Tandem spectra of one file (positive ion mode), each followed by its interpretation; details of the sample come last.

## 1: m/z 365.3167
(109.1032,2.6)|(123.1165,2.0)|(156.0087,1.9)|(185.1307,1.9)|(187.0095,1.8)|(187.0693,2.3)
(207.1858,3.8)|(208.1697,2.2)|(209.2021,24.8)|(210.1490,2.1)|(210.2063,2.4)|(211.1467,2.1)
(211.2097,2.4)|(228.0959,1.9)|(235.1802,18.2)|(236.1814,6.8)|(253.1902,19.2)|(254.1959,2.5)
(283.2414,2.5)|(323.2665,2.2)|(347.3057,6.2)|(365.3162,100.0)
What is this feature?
The ion is C22H41N2O2+. RT 563 s.
Peak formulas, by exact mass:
m/z 123.1165 C9H15+
m/z 185.1307 C14H17+
m/z 207.1858 C13H23N2+
m/z 208.1697 C13H22NO+
m/z 209.2021 C13H25N2+
m/z 210.1490 C12H20NO2+
m/z 235.1802 C14H23N2O+
m/z 253.1902 C14H25N2O2+
m/z 283.2414 C21H31+ (CH10N2O2 lost)
m/z 323.2665 C19H35N2O2+ (C3H6 lost)
m/z 347.3057 C22H39N2O+ (H2O lost)
m/z 365.3162 C22H41N2O2+ (precursor)

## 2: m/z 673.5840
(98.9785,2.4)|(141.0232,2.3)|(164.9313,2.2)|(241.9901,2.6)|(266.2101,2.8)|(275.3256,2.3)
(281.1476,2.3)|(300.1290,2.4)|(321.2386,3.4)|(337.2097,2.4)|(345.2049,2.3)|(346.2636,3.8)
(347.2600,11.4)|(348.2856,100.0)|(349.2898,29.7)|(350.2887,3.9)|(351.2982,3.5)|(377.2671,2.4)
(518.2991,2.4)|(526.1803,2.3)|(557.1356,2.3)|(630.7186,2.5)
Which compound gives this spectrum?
The ion is C40H78N2NaO4+. RT 663 s.

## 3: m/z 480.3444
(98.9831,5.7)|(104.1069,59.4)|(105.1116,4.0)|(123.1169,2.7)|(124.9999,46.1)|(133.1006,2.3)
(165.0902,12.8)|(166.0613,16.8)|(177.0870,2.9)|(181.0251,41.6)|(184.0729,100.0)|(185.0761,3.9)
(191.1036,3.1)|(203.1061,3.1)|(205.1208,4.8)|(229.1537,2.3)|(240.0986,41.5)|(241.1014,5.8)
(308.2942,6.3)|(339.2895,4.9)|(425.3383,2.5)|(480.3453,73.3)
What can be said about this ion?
Ion C24H51NO6P+, likely [M+H]+ of C24H50NO6P; structure open. Class: Glycerophospholipids. RT 564 s.
Peak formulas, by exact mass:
m/z 98.9831 H4O4P+
m/z 104.1069 C5H14NO+
m/z 124.9999 C2H6O4P+
m/z 165.0902 C10H13O2+
m/z 166.0613 C5H13NO3P+
m/z 181.0251 C5H10O5P+
m/z 184.0729 C5H15NO4P+
m/z 205.1208 C13H17O2+
m/z 240.0986 C8H19NO5P+
m/z 308.2942 C20H38NO+
m/z 339.2895 C21H39O3+
m/z 480.3453 C24H51NO6P+ (precursor)

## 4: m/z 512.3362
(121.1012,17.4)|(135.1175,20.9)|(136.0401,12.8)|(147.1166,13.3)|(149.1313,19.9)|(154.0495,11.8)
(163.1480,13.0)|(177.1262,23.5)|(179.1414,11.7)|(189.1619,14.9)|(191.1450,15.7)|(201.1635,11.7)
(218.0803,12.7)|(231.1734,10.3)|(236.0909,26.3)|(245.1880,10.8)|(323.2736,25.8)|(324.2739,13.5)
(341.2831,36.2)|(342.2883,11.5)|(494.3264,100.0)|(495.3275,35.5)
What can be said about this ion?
The ion is C31H46NO5+. Class: Steroids and steroid derivatives. RT 602 s.
Peak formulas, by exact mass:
m/z 121.1012 C9H13+
m/z 135.1175 C10H15+
m/z 136.0401 C7H6NO2+
m/z 147.1166 C11H15+
m/z 149.1313 C11H17+
m/z 154.0495 C7H8NO3+
m/z 163.1480 C12H19+
m/z 177.1262 C12H17O+
m/z 179.1414 C12H19O+
m/z 189.1619 C14H21+
m/z 201.1635 C15H21+
m/z 218.0803 C12H12NO3+
m/z 231.1734 C16H23O+
m/z 236.0909 C12H14NO4+
m/z 245.1880 C17H25O+
m/z 323.2736 C24H35+
m/z 341.2831 C24H37O+
m/z 494.3264 C31H44NO4+ (H2O lost)

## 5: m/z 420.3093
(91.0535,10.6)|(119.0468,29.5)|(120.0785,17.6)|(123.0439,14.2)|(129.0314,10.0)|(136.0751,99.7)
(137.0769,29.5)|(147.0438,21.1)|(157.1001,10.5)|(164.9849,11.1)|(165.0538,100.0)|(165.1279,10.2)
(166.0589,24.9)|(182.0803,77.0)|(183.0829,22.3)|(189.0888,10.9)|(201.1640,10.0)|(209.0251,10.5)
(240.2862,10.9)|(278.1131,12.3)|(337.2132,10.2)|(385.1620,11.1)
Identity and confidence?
Level 3: C25H41NO4 | [M+H]+ | Tyr-C16:0 or isomer | CCCCCCCCCCCCCCCC(=O)NC(Cc1ccc(O)cc1)C(=O)O The spectrum does not place double bonds or branches. Belongs to Organic acids and derivatives > Carboxylic acids and derivatives. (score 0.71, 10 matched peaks). RT 656 s.
Peak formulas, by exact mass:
m/z 91.0535 C7H7+
m/z 123.0439 C7H7O2+
m/z 136.0751 C8H10NO+
m/z 147.0438 C9H7O2+
m/z 165.0538 C9H9O3+
m/z 182.0803 C9H12NO3+

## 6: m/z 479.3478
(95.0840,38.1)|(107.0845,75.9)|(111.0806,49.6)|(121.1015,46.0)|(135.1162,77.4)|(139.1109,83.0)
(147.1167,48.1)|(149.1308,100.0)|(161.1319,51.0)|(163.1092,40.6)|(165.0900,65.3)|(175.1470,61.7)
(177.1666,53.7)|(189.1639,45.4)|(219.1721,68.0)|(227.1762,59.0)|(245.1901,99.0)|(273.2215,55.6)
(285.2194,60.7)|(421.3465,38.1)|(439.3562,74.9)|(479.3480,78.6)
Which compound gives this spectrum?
The ion is C30H48NaO3+. This ion alone may not settle the call. RT 644 s.
Peak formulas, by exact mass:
m/z 107.0845 C8H11+
m/z 111.0806 C7H11O+
m/z 121.1015 C9H13+
m/z 135.1162 C10H15+
m/z 139.1109 C9H15O+
m/z 147.1167 C11H15+
m/z 161.1319 C12H17+
m/z 163.1092 C9H16NaO+
m/z 165.0900 C10H13O2+
m/z 175.1470 C13H19+
m/z 189.1639 C14H21+
m/z 245.1901 C17H25O+
m/z 273.2215 C19H29O+
m/z 479.3480 C30H48NaO3+ (precursor)

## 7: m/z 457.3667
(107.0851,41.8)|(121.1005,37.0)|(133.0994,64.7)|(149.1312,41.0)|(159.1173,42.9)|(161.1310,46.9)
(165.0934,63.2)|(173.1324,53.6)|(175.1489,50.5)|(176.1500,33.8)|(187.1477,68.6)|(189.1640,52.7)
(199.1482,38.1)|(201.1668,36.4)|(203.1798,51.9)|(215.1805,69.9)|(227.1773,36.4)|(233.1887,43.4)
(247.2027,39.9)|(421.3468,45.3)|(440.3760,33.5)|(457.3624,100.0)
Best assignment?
The ion is C30H49O3+. RT 607 s.
Peak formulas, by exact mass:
m/z 107.0851 C8H11+
m/z 121.1005 C9H13+
m/z 133.0994 C10H13+
m/z 149.1312 C11H17+
m/z 159.1173 C12H15+
m/z 161.1310 C12H17+
m/z 173.1324 C13H17+
m/z 175.1489 C13H19+
m/z 187.1477 C14H19+
m/z 189.1640 C14H21+
m/z 199.1482 C15H19+
m/z 203.1798 C15H23+
m/z 215.1805 C16H23+
m/z 227.1773 C17H23+
m/z 233.1887 C16H25O+
m/z 247.2027 C17H27O+
m/z 421.3468 C30H45O+ (2 H2O lost)
m/z 457.3624 C30H49O3+ (precursor)

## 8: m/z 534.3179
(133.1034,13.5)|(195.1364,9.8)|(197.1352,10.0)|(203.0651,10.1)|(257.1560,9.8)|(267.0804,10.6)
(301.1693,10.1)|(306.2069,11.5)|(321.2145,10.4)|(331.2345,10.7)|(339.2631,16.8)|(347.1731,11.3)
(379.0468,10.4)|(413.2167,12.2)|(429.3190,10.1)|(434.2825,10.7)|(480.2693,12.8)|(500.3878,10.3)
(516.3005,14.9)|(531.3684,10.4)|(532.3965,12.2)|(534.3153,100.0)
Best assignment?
Ion C31H45NNaO5+, likely [M+Na]+ of C31H45NO5; structure open. Class: Steroids and steroid derivatives. This ion alone may not settle the call. RT 606 s.
Peak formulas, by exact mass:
m/z 203.0651 C10H12NaO3+
m/z 267.0804 C20H11O+
m/z 306.2069 C18H28NO3+
m/z 321.2145 C21H30NaO+
m/z 339.2631 C22H36NaO+
m/z 534.3153 C31H45NNaO5+ (precursor)

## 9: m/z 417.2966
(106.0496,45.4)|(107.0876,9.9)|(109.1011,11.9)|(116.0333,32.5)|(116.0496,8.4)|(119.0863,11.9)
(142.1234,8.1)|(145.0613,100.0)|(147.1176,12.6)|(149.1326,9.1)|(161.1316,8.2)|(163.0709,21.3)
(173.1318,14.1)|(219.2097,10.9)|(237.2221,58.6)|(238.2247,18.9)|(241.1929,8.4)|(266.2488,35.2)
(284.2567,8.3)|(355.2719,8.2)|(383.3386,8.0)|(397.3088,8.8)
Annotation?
Ion C21H41N2O6+, likely [M+H]+ of C21H40N2O6; structure open. RT 529 s.
Peak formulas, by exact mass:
m/z 106.0496 C3H8NO3+
m/z 109.1011 C8H13+
m/z 116.0333 C4H6NO3+
m/z 116.0496 C8H6N+
m/z 119.0863 C9H11+
m/z 142.1234 C8H16NO+
m/z 145.0613 C5H9N2O3+
m/z 147.1176 C11H15+
m/z 149.1326 C11H17+
m/z 161.1316 C12H17+
m/z 163.0709 C5H11N2O4+
m/z 173.1318 C13H17+
m/z 219.2097 C16H27+
m/z 237.2221 C16H29O+
m/z 241.1929 C18H25+
m/z 266.2488 C17H32NO+
m/z 284.2567 C17H34NO2+
Possible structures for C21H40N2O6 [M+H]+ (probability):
CCCCCCCCCCCCCC(O)CC(=O)NCC(=O)NC(CO)C(=O)O (in silico): 0.13
CC(C)CCCCCCCCCCC(O)CC(=O)NCC(=O)NC(CO)C(=O)O (in silico): 0.07
something else: 0.80

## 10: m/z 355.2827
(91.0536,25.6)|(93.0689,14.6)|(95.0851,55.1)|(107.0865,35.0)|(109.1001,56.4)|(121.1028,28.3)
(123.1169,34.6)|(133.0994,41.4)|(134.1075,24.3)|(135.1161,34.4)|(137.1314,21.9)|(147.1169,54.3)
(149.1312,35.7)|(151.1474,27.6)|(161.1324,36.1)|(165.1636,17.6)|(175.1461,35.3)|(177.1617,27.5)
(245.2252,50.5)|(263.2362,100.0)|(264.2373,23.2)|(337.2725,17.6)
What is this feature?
Ion C21H39O4+, likely [M+H]+ of C21H38O4; structure open. Class: Fatty Acyls. RT 658 s.
Peak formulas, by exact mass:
m/z 91.0536 C7H7+
m/z 93.0689 C7H9+
m/z 95.0851 C7H11+
m/z 107.0865 C8H11+
m/z 109.1001 C8H13+
m/z 123.1169 C9H15+
m/z 133.0994 C10H13+
m/z 135.1161 C10H15+
m/z 137.1314 C10H17+
m/z 147.1169 C11H15+
m/z 149.1312 C11H17+
m/z 151.1474 C11H19+
m/z 161.1324 C12H17+
m/z 165.1636 C12H21+
m/z 175.1461 C13H19+
m/z 177.1617 C13H21+
m/z 245.2252 C18H29+
m/z 263.2362 C18H31O+ (C3H8O3 lost)
m/z 337.2725 C21H37O3+ (H2O lost)

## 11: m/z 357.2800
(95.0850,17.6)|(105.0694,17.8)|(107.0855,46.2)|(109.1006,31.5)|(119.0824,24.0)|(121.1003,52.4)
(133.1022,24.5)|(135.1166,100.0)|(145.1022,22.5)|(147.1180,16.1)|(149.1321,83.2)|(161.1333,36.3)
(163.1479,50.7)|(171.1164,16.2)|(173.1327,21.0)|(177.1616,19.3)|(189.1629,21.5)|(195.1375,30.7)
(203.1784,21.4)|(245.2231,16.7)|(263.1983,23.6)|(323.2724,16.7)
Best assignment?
Tentative composition C24H37O2+. RT 592 s.
Peak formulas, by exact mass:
m/z 95.0850 C7H11+
m/z 105.0694 C8H9+
m/z 107.0855 C8H11+
m/z 109.1006 C8H13+
m/z 121.1003 C9H13+
m/z 133.1022 C10H13+
m/z 135.1166 C10H15+
m/z 149.1321 C11H17+
m/z 161.1333 C12H17+
m/z 163.1479 C12H19+
m/z 171.1164 C13H15+
m/z 173.1327 C13H17+
m/z 177.1616 C13H21+
m/z 189.1629 C14H21+
m/z 195.1375 C12H19O2+
m/z 203.1784 C15H23+
m/z 245.2231 C18H29+
m/z 263.1983 C17H27O2+ (C7H10 lost)

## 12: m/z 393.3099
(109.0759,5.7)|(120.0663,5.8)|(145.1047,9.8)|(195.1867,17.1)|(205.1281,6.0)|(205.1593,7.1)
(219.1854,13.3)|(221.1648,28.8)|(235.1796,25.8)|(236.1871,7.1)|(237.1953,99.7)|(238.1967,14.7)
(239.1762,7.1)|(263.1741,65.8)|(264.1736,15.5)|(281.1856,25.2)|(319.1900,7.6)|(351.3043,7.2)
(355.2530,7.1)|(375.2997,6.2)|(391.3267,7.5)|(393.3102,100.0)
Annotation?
The ion is C23H41N2O3+. RT 648 s.
Peak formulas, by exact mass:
m/z 109.0759 C6H9N2+
m/z 120.0663 C4H10NO3+
m/z 205.1593 C14H21O+
m/z 219.1854 C14H23N2+
m/z 221.1648 C13H21N2O+
m/z 235.1796 C14H23N2O+
m/z 237.1953 C14H25N2O+
m/z 239.1762 C13H23N2O2+
m/z 263.1741 C15H23N2O2+
m/z 281.1856 C15H25N2O3+
m/z 375.2997 C23H39N2O2+ (H2O lost)
m/z 393.3102 C23H41N2O3+ (precursor)

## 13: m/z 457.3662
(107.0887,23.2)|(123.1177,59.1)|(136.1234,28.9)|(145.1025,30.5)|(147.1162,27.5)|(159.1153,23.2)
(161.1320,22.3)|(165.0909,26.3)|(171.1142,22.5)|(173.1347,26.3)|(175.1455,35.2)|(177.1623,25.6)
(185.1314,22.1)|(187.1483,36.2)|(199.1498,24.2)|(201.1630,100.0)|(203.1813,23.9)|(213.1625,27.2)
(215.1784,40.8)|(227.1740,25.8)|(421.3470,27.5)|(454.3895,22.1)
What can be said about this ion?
The ion is C30H49O3+. RT 644 s.
Peak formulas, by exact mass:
m/z 123.1177 C9H15+
m/z 147.1162 C11H15+
m/z 159.1153 C12H15+
m/z 161.1320 C12H17+
m/z 165.0909 C10H13O2+
m/z 177.1623 C13H21+
m/z 185.1314 C14H17+
m/z 187.1483 C14H19+
m/z 201.1630 C15H21+
m/z 213.1625 C16H21+
m/z 215.1784 C16H23+
m/z 421.3470 C30H45O+ (2 H2O lost)

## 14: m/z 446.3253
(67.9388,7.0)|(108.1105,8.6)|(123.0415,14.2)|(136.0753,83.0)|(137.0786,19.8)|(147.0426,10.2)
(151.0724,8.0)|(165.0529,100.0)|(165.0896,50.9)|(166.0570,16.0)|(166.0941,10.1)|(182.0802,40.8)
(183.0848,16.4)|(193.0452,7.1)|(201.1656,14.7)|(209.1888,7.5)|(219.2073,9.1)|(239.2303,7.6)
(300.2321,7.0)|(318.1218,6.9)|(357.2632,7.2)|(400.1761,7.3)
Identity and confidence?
The ion is C27H44NO4+. Class: Carboxylic acids and derivatives. RT 675 s.
Peak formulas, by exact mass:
m/z 136.0753 C8H10NO+
m/z 147.0426 C9H7O2+
m/z 165.0529 C9H9O3+
m/z 165.0896 C10H13O2+
m/z 182.0802 C9H12NO3+
m/z 209.1888 C14H25O+
m/z 300.2321 C20H30NO+

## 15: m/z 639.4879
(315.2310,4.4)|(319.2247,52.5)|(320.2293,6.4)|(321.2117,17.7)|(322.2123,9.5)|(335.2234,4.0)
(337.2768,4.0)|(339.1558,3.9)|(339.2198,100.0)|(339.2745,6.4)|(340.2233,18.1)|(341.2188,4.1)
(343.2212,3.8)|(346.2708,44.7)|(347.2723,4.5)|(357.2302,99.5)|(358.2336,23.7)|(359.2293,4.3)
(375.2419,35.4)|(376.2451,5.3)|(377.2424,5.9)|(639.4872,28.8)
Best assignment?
No annotation. RT 616 s.

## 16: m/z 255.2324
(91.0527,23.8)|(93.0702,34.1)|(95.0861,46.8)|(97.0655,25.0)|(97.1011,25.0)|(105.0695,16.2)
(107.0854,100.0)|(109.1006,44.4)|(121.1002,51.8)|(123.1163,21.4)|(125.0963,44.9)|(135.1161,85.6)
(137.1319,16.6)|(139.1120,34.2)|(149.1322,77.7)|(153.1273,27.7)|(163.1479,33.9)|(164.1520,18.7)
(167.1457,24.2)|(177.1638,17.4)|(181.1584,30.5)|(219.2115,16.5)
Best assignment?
The ion is C16H31O2+. RT 543 s.
Peak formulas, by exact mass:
m/z 91.0527 C7H7+
m/z 93.0702 C7H9+
m/z 95.0861 C7H11+
m/z 97.0655 C6H9O+
m/z 97.1011 C7H13+
m/z 105.0695 C8H9+
m/z 107.0854 C8H11+
m/z 109.1006 C8H13+
m/z 121.1002 C9H13+
m/z 123.1163 C9H15+
m/z 125.0963 C8H13O+
m/z 135.1161 C10H15+
m/z 137.1319 C10H17+
m/z 139.1120 C9H15O+
m/z 153.1273 C10H17O+
m/z 177.1638 C13H21+ (C3H10O2 lost)
m/z 181.1584 C12H21O+ (C4H10O lost)
m/z 219.2115 C16H27+ (2 H2O lost)

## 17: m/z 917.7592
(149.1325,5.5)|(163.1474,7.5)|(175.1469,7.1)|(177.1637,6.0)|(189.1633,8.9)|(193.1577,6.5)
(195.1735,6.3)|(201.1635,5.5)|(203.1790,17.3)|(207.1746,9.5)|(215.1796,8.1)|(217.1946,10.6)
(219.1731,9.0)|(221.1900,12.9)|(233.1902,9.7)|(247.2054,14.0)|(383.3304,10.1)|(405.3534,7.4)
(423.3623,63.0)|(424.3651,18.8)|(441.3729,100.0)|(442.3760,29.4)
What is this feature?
The ion is C60H101O6+. Class: Prenol lipids. RT 626 s.
Peak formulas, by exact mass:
m/z 149.1325 C11H17+
m/z 163.1474 C12H19+
m/z 175.1469 C13H19+
m/z 177.1637 C13H21+
m/z 189.1633 C14H21+
m/z 193.1577 C13H21O+
m/z 195.1735 C13H23O+
m/z 201.1635 C15H21+
m/z 203.1790 C15H23+
m/z 207.1746 C14H23O+
m/z 215.1796 C16H23+
m/z 217.1946 C16H25+
m/z 219.1731 C15H23O+
m/z 221.1900 C15H25O+
m/z 233.1902 C16H25O+
m/z 247.2054 C17H27O+
m/z 383.3304 C27H43O+
m/z 423.3623 C30H47O+
m/z 441.3729 C30H49O2+

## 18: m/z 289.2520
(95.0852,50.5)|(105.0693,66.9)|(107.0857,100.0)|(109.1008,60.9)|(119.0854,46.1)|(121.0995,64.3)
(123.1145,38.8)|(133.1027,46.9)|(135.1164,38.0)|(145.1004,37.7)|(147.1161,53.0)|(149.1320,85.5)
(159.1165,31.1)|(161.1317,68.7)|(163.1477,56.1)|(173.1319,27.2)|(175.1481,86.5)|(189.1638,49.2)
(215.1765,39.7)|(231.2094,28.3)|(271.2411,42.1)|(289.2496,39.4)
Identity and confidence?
The ion is C20H33O+. RT 564 s.
Peak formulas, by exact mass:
m/z 95.0852 C7H11+
m/z 105.0693 C8H9+
m/z 107.0857 C8H11+
m/z 109.1008 C8H13+
m/z 119.0854 C9H11+
m/z 121.0995 C9H13+
m/z 135.1164 C10H15+
m/z 145.1004 C11H13+
m/z 147.1161 C11H15+
m/z 149.1320 C11H17+
m/z 159.1165 C12H15+
m/z 161.1317 C12H17+
m/z 163.1477 C12H19+
m/z 173.1319 C13H17+
m/z 175.1481 C13H19+
m/z 189.1638 C14H21+
m/z 231.2094 C17H27+ (C3H6O lost)
m/z 271.2411 C20H31+ (H2O lost)
m/z 289.2496 C20H33O+ (precursor)

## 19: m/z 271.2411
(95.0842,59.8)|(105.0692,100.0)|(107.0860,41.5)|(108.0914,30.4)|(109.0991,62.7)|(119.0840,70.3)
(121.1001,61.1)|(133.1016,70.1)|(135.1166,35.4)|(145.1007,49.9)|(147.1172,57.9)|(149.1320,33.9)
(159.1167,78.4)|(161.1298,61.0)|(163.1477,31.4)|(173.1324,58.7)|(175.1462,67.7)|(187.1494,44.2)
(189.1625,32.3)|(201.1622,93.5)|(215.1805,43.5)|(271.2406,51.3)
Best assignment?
The ion is C20H31+. RT 563 s.
Peak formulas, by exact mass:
m/z 95.0842 C7H11+
m/z 105.0692 C8H9+
m/z 107.0860 C8H11+
m/z 119.0840 C9H11+
m/z 121.1001 C9H13+
m/z 133.1016 C10H13+
m/z 135.1166 C10H15+
m/z 145.1007 C11H13+
m/z 147.1172 C11H15+
m/z 149.1320 C11H17+
m/z 159.1167 C12H15+
m/z 163.1477 C12H19+
m/z 173.1324 C13H17+ (C7H14 lost)
m/z 175.1462 C13H19+ (C7H12 lost)
m/z 189.1625 C14H21+ (C6H10 lost)
m/z 201.1622 C15H21+ (C5H10 lost)
m/z 215.1805 C16H23+ (C4H8 lost)
m/z 271.2406 C20H31+ (precursor)

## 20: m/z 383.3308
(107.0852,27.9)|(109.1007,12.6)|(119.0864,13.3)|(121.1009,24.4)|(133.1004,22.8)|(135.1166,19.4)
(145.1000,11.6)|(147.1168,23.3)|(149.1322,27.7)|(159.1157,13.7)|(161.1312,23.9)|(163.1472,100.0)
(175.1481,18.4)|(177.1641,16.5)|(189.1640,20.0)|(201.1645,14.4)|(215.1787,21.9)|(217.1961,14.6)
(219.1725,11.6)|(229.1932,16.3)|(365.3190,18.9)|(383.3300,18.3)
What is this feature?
The ion is C27H43O+. RT 627 s.
Peak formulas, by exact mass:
m/z 107.0852 C8H11+
m/z 109.1007 C8H13+
m/z 119.0864 C9H11+
m/z 121.1009 C9H13+
m/z 133.1004 C10H13+
m/z 135.1166 C10H15+
m/z 145.1000 C11H13+
m/z 147.1168 C11H15+
m/z 149.1322 C11H17+
m/z 159.1157 C12H15+
m/z 161.1312 C12H17+
m/z 163.1472 C12H19+
m/z 175.1481 C13H19+
m/z 177.1641 C13H21+
m/z 189.1640 C14H21+
m/z 201.1645 C15H21+
m/z 215.1787 C16H23+
m/z 217.1961 C16H25+
m/z 219.1725 C15H23O+
m/z 229.1932 C17H25+
m/z 365.3190 C27H41+ (H2O lost)
m/z 383.3300 C27H43O+ (precursor)

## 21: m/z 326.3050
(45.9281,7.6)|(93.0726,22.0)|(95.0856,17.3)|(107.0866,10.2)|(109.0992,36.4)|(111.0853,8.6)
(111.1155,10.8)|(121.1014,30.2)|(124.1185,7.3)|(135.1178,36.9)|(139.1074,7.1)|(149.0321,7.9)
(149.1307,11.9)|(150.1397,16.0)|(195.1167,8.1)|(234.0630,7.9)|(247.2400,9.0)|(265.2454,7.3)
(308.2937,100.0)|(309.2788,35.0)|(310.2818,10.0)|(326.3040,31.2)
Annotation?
The ion is C20H40NO2+. RT 659 s.
Peak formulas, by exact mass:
m/z 95.0856 C7H11+
m/z 107.0866 C8H11+
m/z 109.0992 C8H13+
m/z 111.1155 C8H15+
m/z 121.1014 C9H13+
m/z 135.1178 C10H15+
m/z 149.1307 C11H17+
m/z 247.2400 C18H31+ (C2H9NO2 lost)
m/z 308.2937 C20H38NO+ (H2O lost)
m/z 309.2788 C20H37O2+ (NH3 lost)
m/z 326.3040 C20H40NO2+ (precursor)

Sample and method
The study covers: Homo sapiens, Rattus norvegicus
MS platform: maXis
Preparation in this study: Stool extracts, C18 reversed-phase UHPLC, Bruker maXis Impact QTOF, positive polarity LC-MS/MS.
Material: stool
Method: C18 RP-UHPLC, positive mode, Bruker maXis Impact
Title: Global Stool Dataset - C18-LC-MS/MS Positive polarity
Tags: Stool
